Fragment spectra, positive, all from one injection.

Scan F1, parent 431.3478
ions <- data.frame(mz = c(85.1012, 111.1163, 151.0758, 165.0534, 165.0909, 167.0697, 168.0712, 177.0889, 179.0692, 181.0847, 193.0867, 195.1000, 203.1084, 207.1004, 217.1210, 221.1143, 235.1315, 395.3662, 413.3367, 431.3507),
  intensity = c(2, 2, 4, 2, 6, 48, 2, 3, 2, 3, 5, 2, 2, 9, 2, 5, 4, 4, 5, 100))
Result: Ion formula C28H47O3+; adduct and structure open. Observed at 16.8 min.
Peaks:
m/z 85.1012 C6H13+
m/z 111.1163 C8H15+
m/z 151.0758 C9H11O2+
m/z 165.0534 C9H9O3+
m/z 165.0909 C10H13O2+
m/z 167.0697 C9H11O3+
m/z 179.0692 C10H11O3+
m/z 181.0847 C10H13O3+
m/z 195.1000 C11H15O3+
m/z 207.1004 C12H15O3+
m/z 217.1210 C14H17O2+
m/z 235.1315 C14H19O3+ (C14H28 lost)
m/z 431.3507 C28H47O3+ precursor

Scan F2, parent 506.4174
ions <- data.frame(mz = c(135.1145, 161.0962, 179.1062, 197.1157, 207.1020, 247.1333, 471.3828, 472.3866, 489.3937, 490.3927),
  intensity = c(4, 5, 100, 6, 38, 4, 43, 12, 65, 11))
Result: Best ion formula, uncertain: C31H56NO4+. Observed at 16.8 min.
Peaks:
m/z 161.0962 C11H13O+
m/z 179.1062 C11H15O2+
m/z 197.1157 C11H17O3+
m/z 207.1020 C12H15O3+
m/z 247.1333 C15H19O3+
m/z 471.3828 C31H51O3+ (H2O + NH3 lost)
m/z 489.3937 C31H53O4+ (NH3 lost)

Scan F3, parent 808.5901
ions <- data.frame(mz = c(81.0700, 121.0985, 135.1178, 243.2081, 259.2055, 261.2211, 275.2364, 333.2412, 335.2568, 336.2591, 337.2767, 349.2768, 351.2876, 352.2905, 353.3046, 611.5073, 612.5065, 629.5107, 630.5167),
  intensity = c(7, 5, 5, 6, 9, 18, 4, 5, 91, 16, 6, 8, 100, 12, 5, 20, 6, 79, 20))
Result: Formula only (level 4): ion C46H82NO10+; adduct uncertain. Observed at 16.9 min.
Peaks:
m/z 81.0700 C6H9+
m/z 259.2055 C18H27O+
m/z 261.2211 C18H29O+
m/z 275.2364 C19H31O+
m/z 333.2412 C21H33O3+
m/z 335.2568 C21H35O3+
m/z 351.2876 C22H39O3+
m/z 353.3046 C22H41O3+
m/z 629.5107 C40H69O5+ (C6H13NO5 lost)

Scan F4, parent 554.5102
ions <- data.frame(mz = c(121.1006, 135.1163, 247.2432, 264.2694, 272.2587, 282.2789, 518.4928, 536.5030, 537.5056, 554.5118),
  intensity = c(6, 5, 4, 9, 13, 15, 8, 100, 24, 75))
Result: C34H68NO4+; most likely C34H67NO4 as [M+H]+. No structure assigned. Class: Sphingolipids. Observed at 17.0 min.
Peaks:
m/z 264.2694 C18H34N+
m/z 272.2587 C16H34NO2+
m/z 282.2789 C18H36NO+
m/z 518.4928 C34H64NO2+ (2 H2O lost)
m/z 536.5030 C34H66NO3+ (H2O lost)
m/z 554.5118 C34H68NO4+ precursor

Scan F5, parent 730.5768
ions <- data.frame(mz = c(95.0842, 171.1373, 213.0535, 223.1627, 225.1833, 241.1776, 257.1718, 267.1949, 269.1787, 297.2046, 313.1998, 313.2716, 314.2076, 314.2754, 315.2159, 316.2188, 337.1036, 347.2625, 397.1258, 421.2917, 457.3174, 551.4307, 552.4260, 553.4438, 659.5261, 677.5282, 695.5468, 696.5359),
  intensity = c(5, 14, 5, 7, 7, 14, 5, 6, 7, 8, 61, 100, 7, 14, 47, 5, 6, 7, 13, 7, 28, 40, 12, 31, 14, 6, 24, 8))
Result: C41H80NO9+; most likely C41H76O9 as [M+NH4]+. No structure assigned. Observed at 17.1 min.
Peaks:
m/z 171.1373 C10H19O2+
m/z 213.0535 C13H9O3+
m/z 225.1833 C14H25O2+
m/z 241.1776 C14H25O3+
m/z 267.1949 C16H27O3+
m/z 297.2046 C17H29O4+
m/z 313.1998 C17H29O5+
m/z 313.2716 C19H37O3+
m/z 315.2159 C17H31O5+
m/z 457.3174 C25H45O7+
m/z 553.4438 C33H61O6+ (C8H19NO3 lost)
m/z 659.5261 C41H71O6+ (H9NO3 lost)
m/z 695.5468 C41H75O8+ (H2O + NH3 lost)
m/z 696.5359 C40H74NO8+ (CH6O lost)

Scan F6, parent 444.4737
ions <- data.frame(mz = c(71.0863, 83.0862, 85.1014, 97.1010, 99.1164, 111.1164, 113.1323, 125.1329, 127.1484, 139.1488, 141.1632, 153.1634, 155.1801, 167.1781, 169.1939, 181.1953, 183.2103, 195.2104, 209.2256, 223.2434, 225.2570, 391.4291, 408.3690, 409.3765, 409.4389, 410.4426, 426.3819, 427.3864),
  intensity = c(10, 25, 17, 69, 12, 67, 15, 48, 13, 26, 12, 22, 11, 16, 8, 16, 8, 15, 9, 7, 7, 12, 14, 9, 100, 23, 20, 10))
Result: C28H62NO2+; most likely C28H58O2 as [M+NH4]+. No structure assigned. Class: Fatty Acyls. Observed at 17.2 min.
Peaks:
m/z 71.0863 C5H11+
m/z 83.0862 C6H11+
m/z 85.1014 C6H13+
m/z 97.1010 C7H13+
m/z 99.1164 C7H15+
m/z 111.1164 C8H15+
m/z 113.1323 C8H17+
m/z 125.1329 C9H17+
m/z 127.1484 C9H19+
m/z 141.1632 C10H21+
m/z 153.1634 C11H21+
m/z 167.1781 C12H23+
m/z 169.1939 C12H25+
m/z 181.1953 C13H25+
m/z 183.2103 C13H27+
m/z 195.2104 C14H27+
m/z 209.2256 C15H29+
m/z 225.2570 C16H33+
m/z 391.4291 C28H55+ (2 H2O + NH3 lost)
m/z 409.4389 C28H57O+ (H2O + NH3 lost)

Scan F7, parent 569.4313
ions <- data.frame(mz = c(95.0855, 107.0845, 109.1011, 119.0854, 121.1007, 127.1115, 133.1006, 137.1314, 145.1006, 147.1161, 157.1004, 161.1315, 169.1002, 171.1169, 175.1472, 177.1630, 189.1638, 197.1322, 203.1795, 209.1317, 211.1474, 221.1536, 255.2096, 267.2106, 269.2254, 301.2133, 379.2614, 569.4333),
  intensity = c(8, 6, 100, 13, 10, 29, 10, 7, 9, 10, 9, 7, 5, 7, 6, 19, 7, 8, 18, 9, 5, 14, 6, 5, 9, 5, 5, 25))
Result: C40H57O2+; most likely C40H56O2 as [M+H]+. No structure assigned. Class: Prenol lipids. Observed at 17.3 min.
Chance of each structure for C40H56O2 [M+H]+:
Zeaxanthin, CC(C=CC=C(C)C=CC1=C(C)CC(O)CC1(C)C)=CC=CC=C(C)C=CC=C(C)C=CC1=C(C)CC(O)CC1(C)C (30%)
CC(C=CC=C(C)C=CC1=C(C)CCCC1(C)C)=CC=CC=C(C)C=CC=C(C)C1=CC2C(C)(C)CC(O)CC2(C)O1 (5%)
Cryptocapsin, CC(C=CC=C(C)C=CC(=O)C1(C)CC(O)CC1(C)C)=CC=CC=C(C)C=CC=C(C)C=CC1=C(C)CCCC1(C)C (4%)
other (61%)
Peaks:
m/z 95.0855 C7H11+
m/z 107.0845 C8H11+
m/z 109.1011 C8H13+
m/z 119.0854 C9H11+
m/z 127.1115 C8H15O+
m/z 137.1314 C10H17+
m/z 157.1004 C12H13+
m/z 169.1002 C13H13+
m/z 171.1169 C13H15+
m/z 175.1472 C13H19+
m/z 177.1630 C13H21+
m/z 189.1638 C14H21+
m/z 197.1322 C15H17+
m/z 203.1795 C15H23+
m/z 209.1317 C16H17+
m/z 211.1474 C16H19+
m/z 221.1536 C14H21O2+
m/z 255.2096 C19H27+
m/z 267.2106 C20H27+
m/z 269.2254 C20H29+
m/z 379.2614 C26H35O2+ (C14H22 lost)
m/z 569.4333 C40H57O2+ precursor

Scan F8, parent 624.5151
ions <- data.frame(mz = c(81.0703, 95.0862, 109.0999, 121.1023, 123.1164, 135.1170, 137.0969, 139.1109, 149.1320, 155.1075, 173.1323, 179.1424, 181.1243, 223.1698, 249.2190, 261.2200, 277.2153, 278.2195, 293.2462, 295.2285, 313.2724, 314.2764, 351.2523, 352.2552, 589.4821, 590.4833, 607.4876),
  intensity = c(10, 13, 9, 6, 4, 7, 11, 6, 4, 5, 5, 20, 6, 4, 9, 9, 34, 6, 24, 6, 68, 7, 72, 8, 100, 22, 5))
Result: C37H70NO6+; most likely C37H66O6 as [M+NH4]+. No structure assigned. Observed at 17.3 min.
Peaks:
m/z 81.0703 C6H9+
m/z 95.0862 C7H11+
m/z 109.0999 C8H13+
m/z 123.1164 C9H15+
m/z 139.1109 C9H15O+
m/z 149.1320 C11H17+
m/z 173.1323 C13H17+
m/z 179.1424 C12H19O+
m/z 223.1698 C14H23O2+
m/z 261.2200 C18H29O+
m/z 277.2153 C18H29O2+
m/z 293.2462 C19H33O2+
m/z 313.2724 C19H37O3+
m/z 351.2523 C21H35O4+
m/z 589.4821 C37H65O5+ (H2O + NH3 lost)

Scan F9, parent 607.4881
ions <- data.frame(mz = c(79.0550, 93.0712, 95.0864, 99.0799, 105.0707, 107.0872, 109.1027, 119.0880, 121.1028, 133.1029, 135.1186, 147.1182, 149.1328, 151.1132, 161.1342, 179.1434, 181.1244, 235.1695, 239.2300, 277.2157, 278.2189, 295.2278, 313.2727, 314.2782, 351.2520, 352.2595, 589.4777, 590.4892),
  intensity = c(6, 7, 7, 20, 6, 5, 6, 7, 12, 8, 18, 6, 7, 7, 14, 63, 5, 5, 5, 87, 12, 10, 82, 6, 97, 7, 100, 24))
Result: Best ion formula, uncertain: C37H67O6+. Observed at 17.3 min.
Peaks:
m/z 99.0799 C6H11O+
m/z 149.1328 C11H17+
m/z 179.1434 C12H19O+
m/z 235.1695 C15H23O2+
m/z 277.2157 C18H29O2+
m/z 295.2278 C18H31O3+
m/z 313.2727 C19H37O3+
m/z 351.2520 C21H35O4+
m/z 589.4777 C37H65O5+ (H2O lost)
m/z 590.4892 C37H66O5+•

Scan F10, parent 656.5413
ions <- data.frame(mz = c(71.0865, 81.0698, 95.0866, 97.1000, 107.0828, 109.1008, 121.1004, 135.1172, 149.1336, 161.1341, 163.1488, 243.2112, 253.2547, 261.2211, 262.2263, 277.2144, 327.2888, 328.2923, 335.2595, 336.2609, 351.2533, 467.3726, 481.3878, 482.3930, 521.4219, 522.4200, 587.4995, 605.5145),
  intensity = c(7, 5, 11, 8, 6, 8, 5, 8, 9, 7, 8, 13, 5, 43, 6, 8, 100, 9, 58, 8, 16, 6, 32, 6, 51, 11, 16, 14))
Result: Ion formula C38H74NO7+; adduct and structure open. Observed at 17.4 min.
Peaks:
m/z 81.0698 C6H9+
m/z 97.1000 C7H13+
m/z 109.1008 C8H13+
m/z 243.2112 C18H27+
m/z 261.2211 C18H29O+
m/z 277.2144 C18H29O2+
m/z 327.2888 C20H39O3+
m/z 335.2595 C24H33N+•
m/z 351.2533 C21H35O4+
m/z 467.3726 C28H51O5+ (C10H23NO2 lost)
m/z 481.3878 C29H53O5+ (C9H21NO2 lost)

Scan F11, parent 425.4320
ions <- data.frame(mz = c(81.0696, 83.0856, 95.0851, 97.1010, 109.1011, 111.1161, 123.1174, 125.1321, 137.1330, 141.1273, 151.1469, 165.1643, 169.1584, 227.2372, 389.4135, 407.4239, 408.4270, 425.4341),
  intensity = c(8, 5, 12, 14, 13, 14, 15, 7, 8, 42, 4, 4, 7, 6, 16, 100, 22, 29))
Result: Ion formula C28H57O2+; adduct and structure open. Class: Fatty Acyls. Observed at 17.4 min.
Peaks:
m/z 81.0696 C6H9+
m/z 83.0856 C6H11+
m/z 95.0851 C7H11+
m/z 97.1010 C7H13+
m/z 109.1011 C8H13+
m/z 111.1161 C8H15+
m/z 123.1174 C9H15+
m/z 125.1321 C9H17+
m/z 137.1330 C10H17+
m/z 141.1273 C9H17O+
m/z 151.1469 C11H19+
m/z 165.1643 C12H21+
m/z 169.1584 C11H21O+
m/z 227.2372 C15H31O+ (C13H26O lost)
m/z 389.4135 C28H53+ (2 H2O lost)
m/z 407.4239 C28H55O+ (H2O lost)
m/z 425.4341 C28H57O2+ precursor

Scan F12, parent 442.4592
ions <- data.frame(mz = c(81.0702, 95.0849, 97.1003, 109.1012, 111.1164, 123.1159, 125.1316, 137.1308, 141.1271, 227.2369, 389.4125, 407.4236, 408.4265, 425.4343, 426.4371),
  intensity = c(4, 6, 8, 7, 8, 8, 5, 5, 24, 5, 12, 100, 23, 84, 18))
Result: C28H60NO2+; most likely C28H56O2 as [M+NH4]+. No structure assigned. Observed at 17.4 min.
Peaks:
m/z 81.0702 C6H9+
m/z 95.0849 C7H11+
m/z 97.1003 C7H13+
m/z 109.1012 C8H13+
m/z 111.1164 C8H15+
m/z 123.1159 C9H15+
m/z 125.1316 C9H17+
m/z 141.1271 C9H17O+
m/z 227.2369 C15H31O+
m/z 389.4125 C28H53+ (2 H2O + NH3 lost)
m/z 407.4236 C28H55O+ (H2O + NH3 lost)
m/z 425.4343 C28H57O2+ (NH3 lost)

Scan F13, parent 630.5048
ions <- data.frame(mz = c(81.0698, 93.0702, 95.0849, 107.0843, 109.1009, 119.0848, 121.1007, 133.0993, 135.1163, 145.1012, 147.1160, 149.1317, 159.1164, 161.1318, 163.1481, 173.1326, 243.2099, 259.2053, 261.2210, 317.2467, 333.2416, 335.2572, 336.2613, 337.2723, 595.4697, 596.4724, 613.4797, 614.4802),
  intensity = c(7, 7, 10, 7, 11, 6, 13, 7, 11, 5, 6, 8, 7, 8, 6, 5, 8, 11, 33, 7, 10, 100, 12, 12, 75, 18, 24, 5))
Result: Head-group and chain ions give diacylglycerol: DG 18:3_18:3, C39H64O5, [M+NH4]+. Observed at 17.5 min.
Peaks:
m/z 81.0698 C6H9+
m/z 93.0702 C7H9+
m/z 95.0849 C7H11+
m/z 107.0843 C8H11+
m/z 109.1009 C8H13+
m/z 119.0848 C9H11+
m/z 149.1317 C11H17+
m/z 163.1481 C12H19+
m/z 173.1326 C13H17+
m/z 243.2099 C18H27+
m/z 259.2053 C18H27O+
m/z 261.2210 C18H29O+
m/z 317.2467 C21H33O2+
m/z 333.2416 C21H33O3+
m/z 335.2572 C21H35O3+
m/z 337.2723 C21H37O3+
m/z 595.4697 C39H63O4+ (H2O + NH3 lost)
m/z 613.4797 C39H65O5+ (NH3 lost)

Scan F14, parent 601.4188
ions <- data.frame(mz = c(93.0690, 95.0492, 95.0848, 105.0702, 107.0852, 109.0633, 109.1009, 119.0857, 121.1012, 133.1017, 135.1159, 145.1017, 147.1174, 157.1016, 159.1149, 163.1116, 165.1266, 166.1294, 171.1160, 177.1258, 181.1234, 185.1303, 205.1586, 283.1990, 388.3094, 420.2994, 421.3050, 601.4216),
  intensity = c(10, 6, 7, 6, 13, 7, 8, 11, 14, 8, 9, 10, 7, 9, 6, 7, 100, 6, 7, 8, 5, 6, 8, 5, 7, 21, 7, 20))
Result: Ion formula C40H57O4+; adduct and structure open. Observed at 17.5 min.
Peaks:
m/z 93.0690 C7H9+
m/z 95.0492 C6H7O+
m/z 95.0848 C7H11+
m/z 105.0702 C8H9+
m/z 107.0852 C8H11+
m/z 109.1009 C8H13+
m/z 119.0857 C9H11+
m/z 157.1016 C12H13+
m/z 163.1116 C11H15O+
m/z 165.1266 C11H17O+
m/z 171.1160 C13H15+
m/z 177.1258 C12H17O+
m/z 205.1586 C14H21O+
m/z 420.2994 C29H40O2+•
m/z 601.4216 C40H57O4+ precursor

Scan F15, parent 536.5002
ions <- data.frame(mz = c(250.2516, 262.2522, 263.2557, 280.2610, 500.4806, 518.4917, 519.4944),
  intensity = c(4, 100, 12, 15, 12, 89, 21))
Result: C34H66NO3+; most likely C34H65NO3 as [M+H]+. No structure assigned. Class: Sphingolipids. Observed at 17.5 min.
Peaks:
m/z 250.2516 C17H32N+
m/z 262.2522 C18H32N+
m/z 280.2610 C18H34NO+
m/z 500.4806 C34H62NO+ (2 H2O lost)
m/z 518.4917 C34H64NO2+ (H2O lost)

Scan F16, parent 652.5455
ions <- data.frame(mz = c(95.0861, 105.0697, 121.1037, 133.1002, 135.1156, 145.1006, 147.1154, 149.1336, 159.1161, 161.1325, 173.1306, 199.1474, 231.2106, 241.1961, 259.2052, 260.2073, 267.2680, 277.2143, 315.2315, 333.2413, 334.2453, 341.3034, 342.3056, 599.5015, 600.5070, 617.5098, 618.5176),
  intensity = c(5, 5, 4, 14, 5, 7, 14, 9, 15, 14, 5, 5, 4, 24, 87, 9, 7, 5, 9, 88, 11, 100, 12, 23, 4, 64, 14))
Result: Best ion formula, uncertain: C39H74NO6+. Observed at 17.6 min.
Peaks:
m/z 95.0861 C7H11+
m/z 105.0697 C8H9+
m/z 199.1474 C15H19+
m/z 231.2106 C17H27+
m/z 259.2052 C18H27O+
m/z 267.2680 C18H35O+
m/z 277.2143 C18H29O2+
m/z 315.2315 C21H31O2+
m/z 333.2413 C21H33O3+
m/z 341.3034 C21H41O3+
m/z 599.5015 C39H67O4+ (2 H2O + NH3 lost)
m/z 617.5098 C39H69O5+ (H2O + NH3 lost)
m/z 618.5176 C39H70O5+•

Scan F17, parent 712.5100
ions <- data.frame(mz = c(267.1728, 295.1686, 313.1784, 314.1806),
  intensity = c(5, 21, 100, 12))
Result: C43H70NO7+; most likely C43H66O7 as [M+NH4]+. No structure assigned. Observed at 17.6 min.
Peaks:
m/z 267.1728 C19H23O+
m/z 295.1686 C20H23O2+
m/z 313.1784 C20H25O3+

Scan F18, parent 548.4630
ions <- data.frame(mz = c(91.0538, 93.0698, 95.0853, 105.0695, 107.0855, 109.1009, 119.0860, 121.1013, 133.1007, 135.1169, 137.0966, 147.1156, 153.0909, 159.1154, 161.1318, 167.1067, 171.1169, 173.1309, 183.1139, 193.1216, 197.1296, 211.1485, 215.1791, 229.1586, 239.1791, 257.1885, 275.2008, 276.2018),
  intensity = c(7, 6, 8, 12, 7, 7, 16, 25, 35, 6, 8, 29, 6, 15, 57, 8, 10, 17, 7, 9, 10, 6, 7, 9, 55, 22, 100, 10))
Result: C34H62NO4+; most likely C34H58O4 as [M+NH4]+. No structure assigned. Class: Fatty Acyls. Observed at 17.6 min.
Peaks:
m/z 91.0538 C7H7+
m/z 93.0698 C7H9+
m/z 95.0853 C7H11+
m/z 105.0695 C8H9+
m/z 107.0855 C8H11+
m/z 109.1009 C8H13+
m/z 119.0860 C9H11+
m/z 137.0966 C9H13O+
m/z 153.0909 C9H13O2+
m/z 167.1067 C10H15O2+
m/z 171.1169 C13H15+
m/z 193.1216 C12H17O2+
m/z 211.1485 C16H19+
m/z 215.1791 C16H23+
m/z 229.1586 C16H21O+
m/z 239.1791 C18H23+
m/z 257.1885 C18H25O+
m/z 275.2008 C18H27O2+

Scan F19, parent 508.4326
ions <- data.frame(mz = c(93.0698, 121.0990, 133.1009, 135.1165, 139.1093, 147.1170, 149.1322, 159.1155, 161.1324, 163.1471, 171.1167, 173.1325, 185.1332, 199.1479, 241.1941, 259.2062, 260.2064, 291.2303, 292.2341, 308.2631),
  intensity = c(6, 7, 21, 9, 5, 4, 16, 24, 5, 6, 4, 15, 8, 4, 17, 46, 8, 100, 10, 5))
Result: C31H58NO4+; most likely C31H54O4 as [M+NH4]+. No structure assigned. Class: Fatty Acyls. Observed at 17.7 min.
Chance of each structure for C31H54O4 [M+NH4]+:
8-tridecanoyloxyoctadeca-9,12,15-trienoic acid, CCC=CCC=CCC=CC(CCCCCCC(=O)O)OC(=O)CCCCCCCCCCCC (8%)
10-undecanoyloxyicosa-11,14,17-trienoic acid, CCC=CCC=CCC=CC(CCCCCCCCC(=O)O)OC(=O)CCCCCCCCCC (5%)
other (87%)
Peaks:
m/z 93.0698 C7H9+
m/z 149.1322 C11H17+
m/z 163.1471 C12H19+
m/z 171.1167 C13H15+
m/z 173.1325 C13H17+
m/z 199.1479 C15H19+
m/z 241.1941 C18H25+
m/z 259.2062 C18H27O+
m/z 291.2303 C19H31O2+

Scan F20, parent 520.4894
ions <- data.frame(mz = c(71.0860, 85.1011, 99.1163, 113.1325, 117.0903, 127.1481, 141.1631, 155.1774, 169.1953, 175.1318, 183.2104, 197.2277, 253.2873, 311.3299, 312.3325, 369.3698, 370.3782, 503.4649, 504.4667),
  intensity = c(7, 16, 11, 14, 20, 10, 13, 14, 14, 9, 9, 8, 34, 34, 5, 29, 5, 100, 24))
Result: C30H66NO5+; most likely C30H62O5 as [M+NH4]+. No structure assigned. Observed at 17.8 min.
Chance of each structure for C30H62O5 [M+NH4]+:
CCCCCCCCCCCCCCCCCCOCC(C)OCC(C)OCC(C)OCC(C)O (13%)
2-[2-[2-(2-octadecoxypropoxy)propoxy]propoxy]propan-1-ol, CCCCCCCCCCCCCCCCCCOC(C)COC(C)COC(C)COC(C)CO (4%)
other (83%)
Peaks:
m/z 71.0860 C5H11+
m/z 85.1011 C6H13+
m/z 99.1163 C7H15+
m/z 113.1325 C8H17+
m/z 117.0903 C6H13O2+
m/z 127.1481 C9H19+
m/z 141.1631 C10H21+
m/z 169.1953 C12H25+
m/z 175.1318 C9H19O3+
m/z 183.2104 C13H27+
m/z 253.2873 C18H37+
m/z 503.4649 C30H63O5+ (NH3 lost)

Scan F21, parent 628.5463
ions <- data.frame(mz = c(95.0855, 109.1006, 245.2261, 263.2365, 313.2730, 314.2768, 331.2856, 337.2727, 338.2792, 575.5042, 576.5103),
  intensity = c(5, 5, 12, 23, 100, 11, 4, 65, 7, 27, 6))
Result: Ion formula C37H74NO6+; adduct and structure open. Observed at 17.8 min.
Peaks:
m/z 95.0855 C7H11+
m/z 109.1006 C8H13+
m/z 245.2261 C18H29+
m/z 263.2365 C18H31O+
m/z 313.2730 C19H37O3+
m/z 337.2727 C21H37O3+
m/z 575.5042 C37H67O4+ (2 H2O + NH3 lost)

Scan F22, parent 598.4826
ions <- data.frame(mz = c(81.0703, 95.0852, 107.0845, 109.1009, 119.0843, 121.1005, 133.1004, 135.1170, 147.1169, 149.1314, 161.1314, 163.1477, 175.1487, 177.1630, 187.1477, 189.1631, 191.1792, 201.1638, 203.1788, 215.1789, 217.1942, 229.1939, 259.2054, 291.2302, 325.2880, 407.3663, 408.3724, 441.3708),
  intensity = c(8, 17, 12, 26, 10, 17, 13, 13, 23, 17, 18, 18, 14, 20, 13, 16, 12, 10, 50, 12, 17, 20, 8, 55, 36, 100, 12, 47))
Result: Ion formula C38H64NO4+; adduct and structure open. Observed at 17.9 min.
Peaks:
m/z 81.0703 C6H9+
m/z 95.0852 C7H11+
m/z 107.0845 C8H11+
m/z 109.1009 C8H13+
m/z 119.0843 C9H11+
m/z 149.1314 C11H17+
m/z 163.1477 C12H19+
m/z 175.1487 C13H19+
m/z 177.1630 C13H21+
m/z 187.1477 C14H19+
m/z 189.1631 C14H21+
m/z 191.1792 C14H23+
m/z 201.1638 C15H21+
m/z 203.1788 C15H23+
m/z 215.1789 C16H23+
m/z 217.1942 C16H25+
m/z 229.1939 C17H25+
m/z 259.2054 C18H27O+
m/z 291.2302 C19H31O2+
m/z 325.2880 C24H37+
m/z 407.3663 C30H47+ (C8H17NO4 lost)
m/z 441.3708 C30H49O2+ (C8H15NO2 lost)

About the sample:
Source given for the study: eudicotyledons
MS platform: Maxis II q-TOF
Preparation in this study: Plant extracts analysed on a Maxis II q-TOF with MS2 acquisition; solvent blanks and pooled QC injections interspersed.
Dataset: Various plant parts
Tags: Euphorbia, LC-MS
Accession: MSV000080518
